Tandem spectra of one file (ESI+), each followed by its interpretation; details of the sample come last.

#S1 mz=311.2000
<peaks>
311.200 [100%] (C21H27O2+ precursor)
296.031 [8%]
293.211 [2%]
293.190 [9%] (C21H25O+ (loss of H2O))
283.206 [2%] (C20H27O+ (loss of CO))
283.060 [5%]
282.051 [1%]
281.044 [1%]
275.200 [1%]
275.179 [3%] (C21H23+ (loss of 2 H2O))
265.195 [3%] (C20H25+ (loss of CH2O2))
255.065 [1%]
251.179 [1%] (C19H23+ (loss of C2H4O2))
239.179 [1%] (C18H23+ (loss of C3H4O2))
239.143 [1%] (C17H19O+ (loss of C4H8O))
237.164 [4%] (C18H21+ (loss of C3H6O2))
235.148 [1%] (C18H19+ (loss of C3H8O2))
223.148 [1%] (C17H19+ (loss of C4H8O2))
221.133 [1%] (C17H17+ (loss of C4H10O2))
211.148 [4%] (C16H19+)
209.133 [2%] (C16H17+)
197.133 [1%] (C15H17+)
195.116 [1%] (C15H15+)
189.127 [16%] (C13H17O+)
185.133 [1%] (C14H17+)
183.117 [2%] (C14H15+)
173.133 [2%] (C13H17+)
171.117 [2%] (C13H15+)
167.034 [2%]
163.075 [1%] (C10H11O2+)
161.133 [1%] (C12H17+)
159.117 [2%] (C12H15+)
157.101 [4%] (C12H13+)
151.075 [2%] (C9H11O2+)
147.117 [1%] (C11H15+)
137.060 [2%] (C8H9O2+)
</peaks>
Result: Ion formula C21H27O2+; adduct and structure open. RT 43.0 min.

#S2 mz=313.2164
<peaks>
313.216 [39%] (C21H29O2+ precursor)
296.063 [7%]
295.227 [10%]
295.206 [21%] (C21H27O+ (loss of H2O))
295.060 [56%]
285.221 [15%] (C20H29O+ (loss of CO))
277.216 [6%]
277.195 [8%] (C21H25+ (loss of 2 H2O))
269.081 [4%]
267.211 [10%] (C20H27+ (loss of CH2O2))
267.065 [11%]
241.159 [7%] (C17H21O+ (loss of C4H8O))
239.179 [24%] (C18H23+ (loss of C3H6O2))
237.164 [6%] (C18H21+ (loss of C3H8O2))
213.164 [12%] (C16H21+)
211.148 [5%] (C16H19+)
179.034 [19%]
175.148 [6%] (C13H19+)
173.133 [5%] (C13H17+)
159.117 [4%] (C12H15+)
157.101 [4%] (C12H13+)
149.023 [54%]
91.055 [100%] (C7H7+)
</peaks>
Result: Ion formula C21H29O2+; adduct and structure open. RT 43.1 min.

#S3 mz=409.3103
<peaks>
409.310 [48%] (C28H41O2+ precursor)
391.299 [54%] (C28H39O+ (loss of H2O))
373.289 [8%] (C28H37+ (loss of 2 H2O))
335.237 [6%] (C24H31O+ (loss of C4H10O))
297.221 [9%] (C21H29O+)
285.185 [13%] (C19H25O2+)
281.190 [9%] (C20H25O+)
273.185 [10%] (C18H25O2+)
269.190 [12%] (C19H25O+)
267.174 [12%] (C19H23O+)
257.190 [8%] (C18H25O+)
255.174 [7%] (C18H23O+)
243.174 [19%] (C17H23O+)
241.159 [14%] (C17H21O+)
217.159 [35%] (C15H21O+)
203.143 [9%] (C14H19O+)
191.143 [47%] (C13H19O+)
179.143 [11%] (C12H19O+)
175.148 [6%] (C13H19+)
173.133 [19%] (C13H17+)
163.148 [33%] (C12H19+)
161.132 [24%] (C12H17+)
149.133 [100%] (C11H17+)
147.117 [50%] (C11H15+)
135.081 [11%] (C9H11O+)
133.101 [14%] (C10H13+)
123.117 [11%] (C9H15+)
121.101 [10%] (C9H13+)
119.086 [7%] (C9H11+)
111.081 [31%] (C7H11O+)
109.102 [9%] (C8H13+)
107.086 [16%] (C8H11+)
95.086 [8%] (C7H11+)
93.070 [14%] (C7H9+)
81.071 [10%] (C6H9+)
69.071 [6%] (C5H9+)
</peaks>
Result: Ion formula C28H41O2+; adduct and structure open. RT 43.1 min.

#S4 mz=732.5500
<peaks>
327.232 [22%] (C22H31O2+)
326.277 [5%]
233.175 [7%] (C12H25O4+)
184.073 [8%]
175.133 [27%] (C9H19O3+)
133.086 [6%] (C6H13O3+)
117.091 [80%] (C6H13O2+)
115.076 [10%] (C6H11O2+)
99.081 [4%] (C6H11O+)
89.060 [6%] (C4H9O2+ (*COC(C)CO))
59.050 [100%] (C3H7O+)
</peaks>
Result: [M+NH4]+ of C36H74O13: PPG (12), CC(O)COC(C)COC(C)COC(C)COC(C)COC(C)COC(C)COC(C)COC(C)COC(C)COC(C)COC(C)CO. Likely class: Organooxygen compounds. RT 43.1 min.
Possible structures for C36H74O13 [M+NH4]+ (probability): PPG (12), CC(O)COC(C)COC(C)COC(C)COC(C)COC(C)COC(C)COC(C)COC(C)COC(C)COC(C)COC(C)CO: 0.92; other: 0.08

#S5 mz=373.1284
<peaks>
355.118 [6%] (C20H19O6+ (loss of H2O))
337.107 [4%] (C20H17O5+ (loss of 2 H2O))
317.065 [18%] (C16H13O7+ (loss of C4H8))
313.216 [6%]
300.058 [4%]
299.055 [100%] (C16H11O6+ (loss of C4H10O))
271.060 [4%] (C15H11O5+)
205.086 [33%] (C12H13O3+)
195.029 [57%] (C9H7O5+)
179.107 [66%] (C11H15O2+)
179.034 [4%] (C9H7O4+)
169.050 [12%] (C8H9O4+)
167.034 [33%] (C8H7O4+)
149.023 [7%] (C8H5O3+)
123.044 [56%] (C7H7O2+)
69.071 [7%] (C5H9+)
</peaks>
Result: Ion C20H21O7+, likely [M+H]+ of C20H20O7; structure open. Likely class: Benzene and substituted derivatives. RT 43.1 min.

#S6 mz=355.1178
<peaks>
355.118 [14%] (C20H19O6+ precursor)
337.179 [4%]
337.107 [51%] (C20H17O5+ (loss of H2O))
326.102 [6%]
319.096 [9%] (C20H15O4+ (loss of 2 H2O))
313.071 [20%] (C17H13O6+ (loss of C3H6))
311.200 [5%]
311.128 [12%] (C19H19O4+ (loss of CO2))
309.185 [9%]
309.112 [11%] (C19H17O4+ (loss of CH2O2))
300.058 [5%]
299.055 [100%] (C16H11O6+ (loss of C4H8))
298.069 [6%]
295.206 [11%]
295.169 [8%]
295.060 [29%] (C17H11O5+ (loss of C3H8O))
293.117 [6%] (C19H17O3+ (loss of CH2O3))
291.174 [5%]
291.102 [5%] (C19H15O3+ (loss of CH2O2 + H2O))
283.060 [5%] (C16H11O5+ (loss of C4H8O))
271.060 [5%] (C15H11O5+ (loss of C5H8O))
221.044 [6%] (C11H9O5+)
179.034 [40%] (C9H7O4+)
177.091 [4%] (C11H13O2+)
173.132 [4%]
</peaks>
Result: Ion formula C20H19O6+; adduct and structure open. May be an in-source fragment. RT 43.1 min.

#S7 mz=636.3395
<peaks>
537.271 [6%] (C29H37N4O6+ (loss of C5H9NO))
469.208 [15%] (C24H29N4O6+)
447.223 [8%] (C22H31N4O6+)
378.202 [16%] (C19H28N3O5+)
376.150 [12%] (C18H22N3O6+)
370.139 [9%] (C19H20N3O5+)
358.212 [9%] (C20H28N3O3+)
348.155 [18%] (C17H22N3O5+)
333.181 [5%]
290.150 [25%] (C15H20N3O3+)
279.134 [100%] (C14H19N2O4+)
275.201 [9%] (C18H27O2+)
259.144 [9%] (C15H19N2O2+)
251.139 [63%] (C13H19N2O3+)
247.144 [12%] (C14H19N2O2+)
242.117 [15%] (C15H16NO2+)
219.149 [7%] (C13H19N2O+)
214.123 [11%] (C14H16NO+)
199.144 [18%] (C10H19N2O2+)
174.055 [12%] (C10H8NO2+)
171.149 [12%] (C9H19N2O+)
152.071 [8%] (C8H10NO2+)
146.060 [6%] (C9H8NO+)
133.086 [4%]
117.103 [11%] (C5H13N2O+)
72.081 [43%] (C4H10N+)
</peaks>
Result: Ion C34H46N5O7+, likely [M+H]+ of C34H45N5O7; structure open. RT 43.1 min.

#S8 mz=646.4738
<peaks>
328.235 [5%]
259.227 [4%] (C15H31O3+)
215.201 [7%] (C13H27O2+)
177.112 [22%] (C8H17O4+)
171.174 [6%]
133.086 [69%] (C6H13O3+)
127.148 [5%] (C9H19+)
117.091 [10%] (C6H13O2+)
89.060 [100%] (C4H9O2+)
87.045 [8%] (C4H7O2+)
85.102 [19%] (C6H13+)
73.065 [7%] (C4H9O+)
71.086 [24%] (C5H11+)
57.071 [5%] (C4H9+)
</peaks>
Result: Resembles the [M+NH4]+ spectrum of Polidocanol (CCCCCCCCCCCCOCCOCCOCCOCCOCCOCCOCCOCCOCCO, m/z 600.4681); the precursor differs by +CH2O2. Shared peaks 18, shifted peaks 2. Likely C31H64O12, observed as [M+NH4]+. The formula is firmer than the structure. RT 43.1 min.

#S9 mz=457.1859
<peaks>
457.187 [52%] (C25H29O8+ precursor)
439.320 [30%]
439.284 [39%]
439.175 [90%] (C25H27O7+ (loss of H2O))
421.274 [29%]
421.165 [33%] (C25H25O6+ (loss of 2 H2O))
407.149 [45%] (C24H23O6+ (loss of CH6O2))
359.148 [40%]
353.102 [28%] (C20H17O6+)
352.131 [45%] (C21H20O5+•)
339.159 [47%] (C21H23O4+)
321.148 [100%] (C21H21O3+)
299.055 [58%] (C16H11O6+)
297.185 [30%] (C20H25O2+)
293.153 [55%] (C20H21O2+)
271.060 [35%] (C15H11O5+)
241.122 [41%] (C16H17O2+)
231.102 [45%] (C14H15O3+)
227.107 [35%] (C15H15O2+)
223.060 [28%] (C11H11O5+)
213.127 [43%] (C15H17O+)
205.086 [28%] (C12H13O3+)
195.029 [35%] (C9H7O5+)
191.107 [31%] (C12H15O2+)
179.107 [40%] (C11H15O2+)
177.091 [56%] (C11H13O2+)
165.127 [42%] (C11H17O+)
147.117 [32%] (C11H15+)
123.117 [41%] (C9H15+)
123.044 [32%] (C7H7O2+)
113.096 [62%] (C7H13O+)
111.081 [98%] (C7H11O+)
109.102 [29%] (C8H13+)
95.086 [62%] (C7H11+)
71.086 [32%] (C5H11+)
69.071 [52%] (C5H9+)
</peaks>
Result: Ion formula C25H29O8+; adduct and structure open. RT 43.1 min.

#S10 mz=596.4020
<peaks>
568.407 [8%] (C29H54N5O6+ (loss of CO))
551.381 [9%] (C29H51N4O6+ (loss of CH3NO))
525.365 [18%] (C27H49N4O6+ (loss of C3H5NO))
507.354 [8%] (C27H47N4O5+ (loss of C3H7NO2))
497.370 [7%] (C26H49N4O5+ (loss of C4H5NO2))
483.318 [9%] (C24H43N4O6+)
455.324 [12%] (C23H43N4O5+)
454.327 [42%] (C24H44N3O5+)
452.312 [8%] (C24H42N3O5+)
438.296 [6%] (C23H40N3O5+)
436.317 [32%] (C24H42N3O4+)
426.296 [8%] (C22H40N3O5+)
412.281 [15%] (C21H38N3O5+)
394.270 [8%] (C21H36N3O4+)
384.286 [11%] (C20H38N3O4+)
384.249 [9%] (C19H34N3O5+)
341.243 [64%] (C18H33N2O4+)
337.249 [8%] (C19H33N2O3+)
330.239 [6%] (C16H32N3O4+)
324.236 [8%]
323.233 [100%] (C18H31N2O3+)
313.212 [6%] (C16H29N2O4+)
295.238 [15%] (C17H31N2O2+)
284.197 [7%] (C14H26N3O3+)
274.176 [9%] (C12H24N3O4+)
242.175 [12%] (C13H24NO3+)
241.191 [5%] (C13H25N2O2+)
229.155 [6%] (C11H21N2O3+)
224.165 [16%] (C13H22NO2+)
213.160 [17%] (C11H21N2O2+)
185.165 [6%] (C10H21N2O+)
185.129 [24%] (C9H17N2O2+)
161.092 [21%] (C6H13N2O3+)
157.134 [5%] (C8H17N2O+)
86.097 [46%] (C5H12N+)
72.082 [63%] (C4H10N+)
</peaks>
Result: Ion C30H54N5O7+, likely [M+H]+ of C30H53N5O7; structure open. Likely class: Peptidomimetics. RT 43.2 min.

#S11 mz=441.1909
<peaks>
423.286 [6%]
423.180 [4%] (C25H27O6+ (loss of H2O))
405.279 [4%]
367.118 [8%] (C21H19O6+ (loss of C4H10O))
355.117 [23%] (C20H19O6+ (loss of C5H10O))
337.107 [22%] (C20H17O5+)
317.065 [12%] (C16H13O7+)
313.070 [17%] (C17H13O6+)
311.128 [7%] (C19H19O4+)
300.058 [9%]
299.055 [100%] (C16H11O6+)
295.060 [10%] (C17H11O5+)
283.060 [4%] (C16H11O5+)
231.102 [71%] (C14H15O3+)
205.086 [17%] (C12H13O3+)
203.107 [5%] (C13H15O2+)
195.029 [28%] (C9H7O5+)
194.045 [7%]
193.086 [5%] (C11H13O3+)
191.107 [24%] (C12H15O2+)
189.091 [4%] (C12H13O2+)
179.107 [30%] (C11H15O2+)
179.034 [30%] (C9H7O4+)
169.050 [12%] (C8H9O4+)
167.034 [34%] (C8H7O4+)
151.039 [4%] (C8H7O3+)
149.023 [4%] (C8H5O3+)
139.039 [5%] (C7H7O3+)
123.117 [5%] (C9H15+)
123.044 [39%] (C7H7O2+)
113.096 [5%] (C7H13O+)
111.081 [7%] (C7H11O+)
95.086 [6%] (C7H11+)
89.060 [4%]
69.071 [37%] (C5H9+)
</peaks>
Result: Ion C25H29O7+, likely [M+H]+ of C25H28O7; structure open. RT 43.3 min.

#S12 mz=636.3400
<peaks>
537.271 [5%] (C29H37N4O6+ (loss of C5H9NO))
469.208 [22%] (C24H29N4O6+)
447.224 [7%] (C22H31N4O6+)
389.218 [6%] (C20H29N4O4+)
378.202 [17%] (C19H28N3O5+)
376.150 [13%] (C18H22N3O6+)
370.139 [12%] (C19H20N3O5+)
358.213 [6%] (C20H28N3O3+)
353.113 [5%]
348.155 [17%] (C17H22N3O5+)
337.236 [7%] (C15H33N2O6+)
333.181 [6%] (C18H25N2O4+)
332.672 [5%]
319.227 [5%]
316.166 [8%] (C17H22N3O3+)
291.134 [4%] (C15H19N2O4+)
290.150 [33%] (C15H20N3O3+)
280.137 [5%]
279.134 [100%] (C14H19N2O4+)
275.201 [9%] (C18H27O2+)
259.144 [7%] (C15H19N2O2+)
251.139 [59%] (C13H19N2O3+)
247.144 [17%] (C14H19N2O2+)
242.117 [9%] (C15H16NO2+)
219.149 [10%] (C13H19N2O+)
214.122 [8%] (C14H16NO+)
199.144 [20%] (C10H19N2O2+)
174.055 [15%] (C10H8NO2+)
171.149 [13%] (C9H19N2O+)
163.087 [4%] (C9H11N2O+)
152.071 [7%] (C8H10NO2+)
146.060 [7%] (C9H8NO+)
133.086 [6%]
117.102 [11%] (C5H13N2O+)
89.060 [5%]
72.081 [44%] (C4H10N+)
</peaks>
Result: Ion C34H46N5O7+, likely [M+H]+ of C34H45N5O7; structure open. RT 43.4 min.

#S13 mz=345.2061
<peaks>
345.206 [100%] (C21H29O4+ precursor)
327.195 [19%] (C21H27O3+ (loss of H2O))
326.074 [7%]
324.686 [8%]
313.180 [7%] (C20H25O3+ (loss of CH4O))
301.216 [7%] (C20H29O2+ (loss of CO2))
299.200 [10%] (C20H27O2+ (loss of CH2O2))
295.169 [6%] (C20H23O2+ (loss of CH6O2))
286.192 [16%]
285.185 [97%] (C19H25O2+ (loss of C2H4O2))
271.169 [11%] (C18H23O2+ (loss of C3H6O2))
267.174 [4%] (C19H23O+ (loss of C2H6O3))
253.159 [22%] (C18H21O+ (loss of C3H8O3))
239.179 [5%] (C18H23+)
225.164 [9%] (C17H21+)
223.148 [4%] (C17H19+)
211.148 [7%] (C16H19+)
209.132 [15%] (C16H17+)
173.132 [4%] (C13H17+)
</peaks>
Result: Ion C21H29O4+, likely [M+H]+ of C21H28O4; structure open. RT 43.4 min.

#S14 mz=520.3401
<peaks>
520.340 [21%] (C26H51NO7P+ precursor)
502.329 [12%] (C26H49NO6P+ (loss of H2O))
184.073 [100%] (C5H15NO4P+)
104.107 [75%] (C5H14NO+)
86.097 [4%] (C5H12N+)
</peaks>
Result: lysophosphatidylcholine; LPC 18:2; C26H50NO7P; [M+H]+. Double-bond position and branching are not determined. RT 43.5 min.

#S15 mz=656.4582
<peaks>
450.332 [5%]
445.316 [8%]
401.290 [15%]
357.263 [16%] (C20H37O5+)
337.249 [8%]
314.240 [4%]
313.237 [100%] (C18H33O4+)
269.211 [100%] (C16H29O3+)
177.112 [8%] (C8H17O4+)
171.138 [6%] (C10H19O2+)
133.086 [29%] (C6H13O3+)
89.060 [30%] (C4H9O2+)
</peaks>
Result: Ion C32H66NO12+, likely [M+NH4]+ of C32H62O12; structure open. RT 43.5 min.
Possible structures for C32H62O12 [M+NH4]+ (probability): O=C(O)CCCCCCCCCCCCCCC(=O)OCCOCCOCCOCCOCCOCCOCCOCCO (in silico): 0.16; other: 0.84

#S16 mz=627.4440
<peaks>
610.417 [12%] (C31H56N5O7+ (loss of NH3))
582.423 [10%] (C30H56N5O6+ (loss of CH3NO))
565.396 [6%] (C30H53N4O6+ (loss of CH6N2O))
539.380 [21%] (C28H51N4O6+ (loss of C3H8N2O))
521.370 [13%]
511.349 [4%] (C26H47N4O6+)
497.333 [8%] (C25H45N4O6+)
469.340 [4%] (C24H45N4O5+)
468.343 [25%] (C25H46N3O5+)
450.333 [51%]
426.296 [7%]
422.338 [5%]
408.286 [4%] (C22H38N3O4+)
398.265 [5%] (C20H36N3O5+)
355.259 [26%]
337.248 [100%]
309.254 [11%] (C18H33N2O2+)
284.230 [5%]
284.197 [6%] (C14H26N3O3+)
283.227 [16%] (C17H31O3+)
274.176 [13%] (C12H24N3O4+)
256.190 [8%] (C14H26NO3+)
238.180 [9%] (C14H24NO2+)
213.160 [9%] (C11H21N2O2+)
185.129 [18%] (C9H17N2O2+)
161.092 [9%] (C6H13N2O3+)
86.097 [20%] (C5H12N+)
72.082 [26%] (C4H10N+)
</peaks>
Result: Ion C31H59N6O7+, likely [M+NH4]+ of C31H55N5O7; structure open. Likely class: Peptidomimetics. RT 43.5 min.

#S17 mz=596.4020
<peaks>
568.407 [10%] (C29H54N5O6+ (loss of CO))
551.380 [8%] (C29H51N4O6+ (loss of CH3NO))
525.365 [20%] (C27H49N4O6+ (loss of C3H5NO))
507.355 [7%] (C27H47N4O5+ (loss of C3H7NO2))
497.370 [8%] (C26H49N4O5+ (loss of C4H5NO2))
483.318 [9%] (C24H43N4O6+)
455.324 [10%] (C23H43N4O5+)
454.328 [45%] (C24H44N3O5+)
452.312 [8%] (C24H42N3O5+)
438.296 [8%] (C23H40N3O5+)
436.317 [30%] (C24H42N3O4+)
426.296 [7%] (C22H40N3O5+)
412.280 [15%] (C21H38N3O5+)
408.322 [6%] (C23H42N3O3+)
394.270 [7%] (C21H36N3O4+)
384.285 [11%] (C20H38N3O4+)
384.249 [9%] (C19H34N3O5+)
341.243 [72%] (C18H33N2O4+)
337.248 [6%]
330.239 [6%] (C16H32N3O4+)
324.236 [7%]
323.233 [100%] (C18H31N2O3+)
313.212 [6%]
295.238 [15%] (C17H31N2O2+)
284.197 [8%] (C14H26N3O3+)
274.176 [9%] (C12H24N3O4+)
242.175 [13%] (C13H24NO3+)
241.191 [5%] (C13H25N2O2+)
229.155 [6%] (C11H21N2O3+)
224.164 [17%] (C13H22NO2+)
213.160 [16%] (C11H21N2O2+)
185.165 [7%] (C10H21N2O+)
185.129 [25%] (C9H17N2O2+)
161.092 [19%] (C6H13N2O3+)
86.097 [46%] (C5H12N+)
72.081 [75%] (C4H10N+)
</peaks>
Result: Ion C30H54N5O7+, likely [M+H]+ of C30H53N5O7; structure open. Likely class: Peptidomimetics. RT 43.5 min.

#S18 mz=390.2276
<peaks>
373.201 [9%] (C22H29O5+ (loss of NH3))
355.190 [31%] (C22H27O4+ (loss of H2O + NH3))
346.209 [4%]
345.206 [62%] (C21H29O4+ (loss of CH3NO))
341.175 [12%] (C21H25O4+ (loss of CH7NO))
337.180 [6%] (C22H25O3+ (loss of 2 H2O + NH3))
327.195 [28%] (C21H27O3+ (loss of CH5NO2))
323.164 [19%] (C21H23O3+ (loss of CH9NO2))
313.180 [54%] (C20H25O3+ (loss of C2H7NO2))
299.164 [6%] (C19H23O3+ (loss of C3H9NO2))
297.148 [4%] (C19H21O3+ (loss of C3H11NO2))
296.173 [6%]
295.169 [100%] (C20H23O2+ (loss of C2H9NO3))
286.191 [6%]
285.185 [61%] (C19H25O2+)
281.153 [71%] (C19H21O2+)
277.159 [8%] (C20H21O+)
271.169 [5%] (C18H23O2+)
263.143 [5%] (C19H19O+)
253.159 [64%] (C18H21O+)
253.122 [15%]
251.143 [7%]
239.143 [14%] (C17H19O+)
235.148 [35%]
225.164 [8%] (C17H21+)
223.148 [13%] (C17H19+)
209.132 [5%] (C16H17+)
195.117 [8%] (C15H15+)
149.023 [11%] (C8H5O3+)
</peaks>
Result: Ion C22H32NO5+, likely [M+NH4]+ of C22H28O5; structure open. Likely class: Prenol lipids. RT 43.5 min.

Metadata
Source: Aspergillus nidulans
Instrument: Q Exactive
Preparation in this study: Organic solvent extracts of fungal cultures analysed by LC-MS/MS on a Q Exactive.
Sample: strain: FGSC A4; extract: organic solvent extract; genotype: wild type
Project: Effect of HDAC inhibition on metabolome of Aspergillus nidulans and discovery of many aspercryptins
